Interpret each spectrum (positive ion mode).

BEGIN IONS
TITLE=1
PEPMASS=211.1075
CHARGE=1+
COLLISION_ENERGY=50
98.060 100 C5H8NO+
70.065 98 C4H8N+
86.097 29 C5H12N+
126.055 27 C6H8NO2+ (loss of C4H7NO)
63.076 19
97.992 17
END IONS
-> Ion formula C10H15N2O3+; adduct and structure open. tR 16.2 min.
Candidates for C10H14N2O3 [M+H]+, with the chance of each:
  Cyclic-Pro-hyp, O=C1C2CC(O)CN2C(=O)C2CCCN12, p=0.11
  something else, p=0.89

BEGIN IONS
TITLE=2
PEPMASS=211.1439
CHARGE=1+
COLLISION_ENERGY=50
98.060 100 C5H8NO+
70.065 96 C4H8N+
211.144 29 C11H19N2O2+ (precursor)
111.056 28 C5H7N2O+
86.096 27 C5H12N+
84.044 25 C4H6NO+
167.085 18
END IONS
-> Ion formula C11H19N2O2+; adduct and structure open. Class: Carboxylic acids and derivatives. tR 16.3 min.

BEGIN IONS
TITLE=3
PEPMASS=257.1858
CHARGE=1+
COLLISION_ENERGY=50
98.096 100 C6H12N+
98.060 40 C5H8NO+
70.065 19 C4H8N+
84.081 13 C5H10N+
71.927 9
171.941 9
END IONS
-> Ion formula C13H25N2O3+; adduct and structure open. tR 16.3 min.

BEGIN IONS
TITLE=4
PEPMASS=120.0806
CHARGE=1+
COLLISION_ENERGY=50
120.081 100 C8H10N+ (precursor)
103.054 52 C8H7+ (loss of NH3)
56.049 15 C3H6N+ (loss of C5H4)
74.060 13
93.070 11 C7H9+ (loss of HCN)
91.054 7 C7H7+ (loss of CH3N)
77.038 3 C6H5+ (loss of C2H5N)
102.055 3
42.034 2 C2H4N+ (loss of C6H6)
84.044 1
95.049 1
END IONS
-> Ion formula C8H10N+; adduct and structure open. Possibly formed in the source. tR 16.3 min.

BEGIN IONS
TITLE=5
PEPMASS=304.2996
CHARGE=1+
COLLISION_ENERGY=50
91.054 100 C7H7+
304.300 33 C21H38N+ (precursor)
58.065 31 C3H8N+
212.238 29 C14H30N+ (loss of C7H8)
END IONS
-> [M]+ of C21H38N: Benzododecinium, CCCCCCCCCCCC[N+](C)(C)Cc1ccccc1, or an isomer much like it. Class: Benzene and substituted derivatives. tR 16.3 min.
Candidates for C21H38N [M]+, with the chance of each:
  Benzododecinium, CCCCCCCCCCCC[N+](C)(C)Cc1ccccc1, p=0.97
  something else, p=0.03

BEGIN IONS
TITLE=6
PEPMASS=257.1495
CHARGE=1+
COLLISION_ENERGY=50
98.096 100 C6H12N+
98.060 42 C5H8NO+
70.065 20 C4H8N+
84.081 11 C5H10N+
END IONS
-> Ion formula C12H21N2O4+; adduct and structure open. tR 16.3 min.

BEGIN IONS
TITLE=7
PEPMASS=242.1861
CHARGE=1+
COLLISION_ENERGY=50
225.160 100 C12H21N2O2+ (loss of NH3)
84.081 91 C5H10N+
141.102 81 C7H13N2O+
86.097 73 C5H12N+
85.040 39 C3H5N2O+
113.107 38 C6H13N2+
197.165 34 C11H21N2O+ (loss of CH3NO)
201.783 31
103.946 25
138.160 25
END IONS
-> C12H24N3O2+; most likely C12H23N3O2 as [M+H]+. No structure assigned. tR 16.3 min.
Candidates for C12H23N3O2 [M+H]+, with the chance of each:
  3-(4-aminobutyl)-6-(2-methylpropyl)piperazine-2,5-dione, CC(C)CC1NC(=O)C(CCCCN)NC1=O, p=0.34
  3-(4-aminobutyl)-6-[(2S)-butan-2-yl]piperazine-2,5-dione, CCC(C)C1NC(=O)C(CCCCN)NC1=O (in silico), p=0.12
  something else, p=0.54

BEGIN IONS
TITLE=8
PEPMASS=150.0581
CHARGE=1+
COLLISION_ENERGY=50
56.049 100 C3H6N+ (loss of C2H6O2S)
61.011 66 C2H5S+ (loss of C3H7NO2)
104.053 36 C4H10NS+ (loss of CH2O2)
133.032 15 C5H9O2S+ (loss of NH3)
102.055 14 C4H8NO2+ (loss of CH4S)
87.026 10
67.884 9
67.880 8
55.033 8
END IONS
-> Level 2: Methionine | C5H11NO2S | [M+H]+ | CSCCC(N)C(=O)O. Compound class: Organic acids and derivatives / Carboxylic acids and derivatives. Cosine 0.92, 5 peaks. tR 16.3 min.

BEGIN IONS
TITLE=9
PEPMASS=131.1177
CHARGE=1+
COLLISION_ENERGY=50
86.096 100 C5H12N+ (loss of CH3NO)
69.070 71 C5H9+ (loss of CH6N2O)
114.092 52 C6H12NO+ (loss of NH3)
58.029 38 C2H4NO+ (loss of C4H11N)
103.054 29
131.118 29 C6H15N2O+ (precursor)
85.084 26
46.029 26 CH4NO+ (loss of C5H11N)
72.081 19 C4H10N+ (loss of C2H5NO)
85.048 14
END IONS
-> C6H15N2O+; most likely C6H14N2O as [M+H]+. No structure assigned. Class: Carboxylic acids and derivatives. tR 16.3 min.
Candidates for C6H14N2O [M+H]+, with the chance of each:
  N-(5-aminopentyl)formamide, NCCCCCNC=O, p=0.45
  something else, p=0.55

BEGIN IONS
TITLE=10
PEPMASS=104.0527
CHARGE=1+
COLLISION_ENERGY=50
56.049 100 C3H6N+ (loss of CH4S)
61.011 62 C2H5S+ (loss of C2H5N)
58.065 12 C3H8N+ (loss of CH2S)
74.060 7
END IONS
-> Ion formula C4H10NS+; adduct and structure open. Possibly formed in the source. tR 16.3 min.

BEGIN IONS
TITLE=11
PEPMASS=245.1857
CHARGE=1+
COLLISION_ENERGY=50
86.096 100 C5H12N+
70.065 34 C4H8N+
194.197 6
120.080 6 C8H10N+
152.875 6
END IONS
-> C12H25N2O3+; most likely C12H24N2O3 as [M+H]+. No structure assigned. Class: Carboxylic acids and derivatives. tR 16.3 min.

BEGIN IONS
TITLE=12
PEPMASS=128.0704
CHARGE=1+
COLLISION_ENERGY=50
82.065 100 C5H8N+ (loss of CH2O2)
128.070 54 C6H10NO2+ (precursor)
55.054 32 C4H7+ (loss of C2H3NO2)
100.075 31 C5H10NO+ (loss of CO)
70.065 27 C4H8N+ (loss of C2H2O2)
64.064 14
END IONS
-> C6H10NO2+; most likely C6H9NO2 as [M+H]+. No structure assigned. tR 16.3 min.

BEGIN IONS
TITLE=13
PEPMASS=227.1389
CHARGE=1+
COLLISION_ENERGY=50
70.065 100 C4H8N+
58.065 89 C3H8N+
181.133 85 C10H17N2O+ (loss of CH2O2)
114.055 57 C5H8NO2+
82.065 53 C5H8N+
END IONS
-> Ion formula C11H19N2O3+; adduct and structure open. tR 16.3 min.

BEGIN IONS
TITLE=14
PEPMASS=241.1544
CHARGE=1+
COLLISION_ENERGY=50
72.081 100 C4H10N+
86.096 49 C5H12N+
241.156 37 C12H21N2O3+ (precursor)
97.868 33
167.000 26
END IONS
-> Ion formula C12H21N2O3+; adduct and structure open. tR 16.3 min.

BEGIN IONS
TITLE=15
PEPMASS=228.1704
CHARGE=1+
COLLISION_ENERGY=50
72.081 100 C4H10N+
127.086 99 C6H11N2O+
84.081 80 C5H10N+
70.065 55 C4H8N+
211.143 51
112.076 50 C6H10NO+
183.149 48 C10H19N2O+ (loss of CH3NO)
206.059 42
144.979 41
END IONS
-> Ion formula C11H22N3O2+; adduct and structure open. tR 16.3 min.

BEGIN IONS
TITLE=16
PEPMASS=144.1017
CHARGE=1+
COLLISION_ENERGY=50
98.096 100 C6H12N+ (loss of CH2O2)
144.102 37 C7H14NO2+ (precursor)
98.060 20 C5H8NO+ (loss of C2H6O)
70.065 19 C4H8N+ (loss of C3H6O2)
50.959 8
63.038 8
END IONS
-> Ion formula C7H14NO2+; adduct and structure open. Class: Carboxylic acids and derivatives. tR 16.3 min.

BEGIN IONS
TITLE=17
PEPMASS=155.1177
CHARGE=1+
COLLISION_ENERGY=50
86.096 100 C5H12N+ (loss of C3H3NO)
84.081 73 C5H10N+ (loss of C3H5NO)
70.065 35 C4H8N+ (loss of C4H7NO)
155.119 34 C8H15N2O+ (precursor)
END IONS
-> Ion formula C8H15N2O+; adduct and structure open. tR 16.3 min.

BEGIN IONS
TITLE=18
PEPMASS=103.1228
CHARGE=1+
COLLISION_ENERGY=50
86.096 100 C5H12N+ (loss of NH3)
77.038 34
47.911 29
END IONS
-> C5H15N2+; most likely C5H14N2 as [M+H]+. No structure assigned. Class: Organonitrogen compounds. tR 16.3 min.
Candidates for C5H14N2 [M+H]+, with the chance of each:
  Cadaverine, NCCCCCN, p=0.13
  something else, p=0.87

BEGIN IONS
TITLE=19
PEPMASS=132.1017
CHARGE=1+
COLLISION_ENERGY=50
86.096 100 C5H12N+ (loss of CH2O2)
57.033 19
44.049 10 C2H6N+ (loss of C4H8O2)
58.029 8
69.070 7 C5H9+ (loss of CH5NO2)
56.050 7
86.060 6
68.050 4
41.038 4 C3H5+ (loss of C3H9NO2)
84.044 3
132.102 3 C6H14NO2+ (precursor)
43.054 3 C3H7+ (loss of C3H7NO2)
58.065 2
114.055 2
END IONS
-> C6H13NO2, [M+H]+: Leucine or an isomer (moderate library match). CC(C)CC(N)C(=O)O The isomer Norleucine (CCCCC(N)C(=O)O) fits about as well. Class: Organic acids and derivatives > Carboxylic acids and derivatives. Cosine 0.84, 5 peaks. tR 16.3 min.

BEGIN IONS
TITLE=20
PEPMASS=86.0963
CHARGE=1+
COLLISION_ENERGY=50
86.096 100 C5H12N+ (precursor)
44.049 45 C2H6N+ (loss of C3H6)
69.070 17 C5H9+ (loss of NH3)
43.054 15 C3H7+ (loss of C2H5N)
41.038 13 C3H5+ (loss of C2H7N)
57.057 3
58.065 2 C3H8N+ (loss of C2H4)
56.049 1
69.033 1
42.034 1
END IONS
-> Ion formula C5H12N+; adduct and structure open. Possibly formed in the source. tR 16.3 min.

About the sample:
Organism: Escherichia coli
Mass spectrometer: Thermo Orbitrap Exploris 240
Sample: material: culture supernatant; time: 4 h; strain: clinical isolate; dose: 4x MIC
Title: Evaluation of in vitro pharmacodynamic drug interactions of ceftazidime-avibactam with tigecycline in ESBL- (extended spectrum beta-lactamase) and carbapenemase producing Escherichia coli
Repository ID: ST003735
